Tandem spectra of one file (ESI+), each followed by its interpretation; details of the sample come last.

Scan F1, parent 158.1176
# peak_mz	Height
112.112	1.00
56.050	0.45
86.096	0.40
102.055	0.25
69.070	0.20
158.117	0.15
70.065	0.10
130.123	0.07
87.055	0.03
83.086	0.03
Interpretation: C8H16NO2+; most likely C8H15NO2 as [M+H]+. No structure assigned. tR 8.3 min.
Assigned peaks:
  158.117 C8H16NO2+ precursor
  130.123 C7H16NO+
  112.112 C7H14N+
  102.055 C4H8NO2+
  86.096 C5H12N+
  70.065 C4H8N+
  69.070 C5H9+
  56.050 C3H6N+
Candidates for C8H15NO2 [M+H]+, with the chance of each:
  2-(ethenylamino)-4-methylpentanoic acid, C=CNC(CC(C)C)C(=O)O: 0.13
  2-methyl-4-(2-methylpropyl)-1,3-oxazolidin-5-one, CC(C)CC1NC(C)OC1=O: 0.04
  not listed: 0.83

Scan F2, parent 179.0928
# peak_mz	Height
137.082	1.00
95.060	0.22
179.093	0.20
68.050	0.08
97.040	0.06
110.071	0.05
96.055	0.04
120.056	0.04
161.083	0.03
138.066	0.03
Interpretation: The ion is C8H11N4O+. tR 8.3 min.
Assigned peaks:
  179.093 C8H11N4O+ precursor
  137.082 C6H9N4+
  120.056 C6H6N3+
  110.071 C5H8N3+
  97.040 C4H5N2O+
  96.055 C4H6N3+
  95.060 C5H7N2+
  68.050 C4H6N+

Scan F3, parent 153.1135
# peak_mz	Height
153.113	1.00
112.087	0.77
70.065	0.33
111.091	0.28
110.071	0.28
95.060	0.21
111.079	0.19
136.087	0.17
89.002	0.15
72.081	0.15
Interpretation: The ion is C7H13N4+. tR 8.4 min.
Assigned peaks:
  153.113 C7H13N4+ precursor
  136.087 C7H10N3+
  112.087 C5H10N3+
  111.091 C6H11N2+
  110.071 C5H8N3+
  95.060 C5H7N2+
  72.081 C4H10N+
  70.065 C4H8N+

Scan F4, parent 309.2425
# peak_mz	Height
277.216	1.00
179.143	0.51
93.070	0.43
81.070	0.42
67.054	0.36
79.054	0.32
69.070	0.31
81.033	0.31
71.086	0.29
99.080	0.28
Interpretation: The ion is C19H33O3+. Likely class: Fatty Acyls. tR 8.3 min.
Assigned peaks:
  277.216 C18H29O2+
  179.143 C12H19O+
  99.080 C6H11O+
  93.070 C7H9+
  81.070 C6H9+
  81.033 C5H5O+
  79.054 C6H7+
  71.086 C5H11+
  69.070 C5H9+
  67.054 C5H7+

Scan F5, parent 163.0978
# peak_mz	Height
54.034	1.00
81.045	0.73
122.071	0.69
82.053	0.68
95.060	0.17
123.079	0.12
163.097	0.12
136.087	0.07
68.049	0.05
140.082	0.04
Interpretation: The ion is C8H11N4+. tR 8.4 min.
Assigned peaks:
  163.097 C8H11N4+ precursor
  136.087 C7H10N3+
  123.079 C6H9N3+•
  122.071 C6H8N3+
  95.060 C5H7N2+
  81.045 C4H5N2+
  68.049 C4H6N+
  54.034 C3H4N+

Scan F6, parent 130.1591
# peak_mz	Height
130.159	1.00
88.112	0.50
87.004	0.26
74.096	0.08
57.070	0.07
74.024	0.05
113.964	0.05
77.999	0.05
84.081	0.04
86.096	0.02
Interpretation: The ion is C8H20N+. Likely class: Organonitrogen compounds. tR 8.4 min.
Assigned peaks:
  130.159 C8H20N+ precursor
  88.112 C5H14N+
  74.096 C4H12N+
  57.070 C4H9+

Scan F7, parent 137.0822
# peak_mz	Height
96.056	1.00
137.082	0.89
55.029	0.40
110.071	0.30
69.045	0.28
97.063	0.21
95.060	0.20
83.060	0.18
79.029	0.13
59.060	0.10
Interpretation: The ion is C6H9N4+. tR 8.3 min.
Assigned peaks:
  137.082 C6H9N4+ precursor
  110.071 C5H8N3+
  96.056 C4H6N3+
  95.060 C5H7N2+
  83.060 C4H7N2+
  79.029 C4H3N2+
  69.045 C3H5N2+
  59.060 C2H7N2+
  55.029 C2H3N2+

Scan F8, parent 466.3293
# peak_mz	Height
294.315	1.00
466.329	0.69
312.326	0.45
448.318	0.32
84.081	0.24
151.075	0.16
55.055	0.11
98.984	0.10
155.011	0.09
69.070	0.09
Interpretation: C23H49NO6P+; most likely C23H48NO6P as [M+H]+. No structure assigned. Likely class: Glycerophospholipids. tR 8.3 min.
Assigned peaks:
  466.329 C23H49NO6P+ precursor
  448.318 C23H47NO5P+
  312.326 C20H42NO+
  294.315 C20H40N+
  155.011 C3H8O5P+
  151.075 C9H11O2+
  98.984 H4O4P+
  84.081 C5H10N+
  69.070 C5H9+
  55.055 C4H7+

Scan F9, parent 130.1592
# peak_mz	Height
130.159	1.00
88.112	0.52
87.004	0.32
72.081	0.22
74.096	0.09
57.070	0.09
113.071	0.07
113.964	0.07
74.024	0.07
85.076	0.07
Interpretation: The ion is C8H20N+. tR 8.3 min.
Assigned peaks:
  130.159 C8H20N+ precursor
  88.112 C5H14N+
  74.096 C4H12N+
  72.081 C4H10N+
  57.070 C4H9+

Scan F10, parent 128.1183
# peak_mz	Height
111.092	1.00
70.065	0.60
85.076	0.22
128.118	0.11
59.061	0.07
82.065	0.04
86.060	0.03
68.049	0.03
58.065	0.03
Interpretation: The ion is C6H14N3+. tR 8.3 min.
Assigned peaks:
  128.118 C6H14N3+ precursor
  111.092 C6H11N2+
  85.076 C4H9N2+
  70.065 C4H8N+
  59.061 C2H7N2+
Candidates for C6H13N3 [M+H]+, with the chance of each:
  2-(2-methyl-4,5-dihydroimidazol-1-yl)ethanamine, CC1=NCCN1CCN: 0.10
  not listed: 0.90

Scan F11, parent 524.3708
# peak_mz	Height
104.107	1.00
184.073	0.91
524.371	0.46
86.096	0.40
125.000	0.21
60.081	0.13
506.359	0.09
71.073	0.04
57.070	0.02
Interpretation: Level 3: LPC 18:0 | C26H54NO7P | [M+H]+. tR 8.3 min.
Assigned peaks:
  524.371 C26H55NO7P+ precursor
  506.359 C26H53NO6P+
  184.073 C5H15NO4P+
  125.000 C2H6O4P+
  104.107 C5H14NO+
  86.096 C5H12N+
  60.081 C3H10N+

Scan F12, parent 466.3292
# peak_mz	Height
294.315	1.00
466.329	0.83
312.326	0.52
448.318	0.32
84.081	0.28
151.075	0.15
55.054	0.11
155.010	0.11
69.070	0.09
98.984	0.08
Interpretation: C23H49NO6P+; most likely C23H48NO6P as [M+H]+. No structure assigned. Likely class: Glycerophospholipids. tR 8.4 min.
Assigned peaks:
  466.329 C23H49NO6P+ precursor
  448.318 C23H47NO5P+
  312.326 C20H42NO+
  294.315 C20H40N+
  155.010 C3H8O5P+
  151.075 C9H11O2+
  98.984 H4O4P+
  84.081 C5H10N+
  69.070 C5H9+
  55.054 C4H7+

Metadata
Sample origin: Mus musculus
Acquired on: Q Exactive
Dataset: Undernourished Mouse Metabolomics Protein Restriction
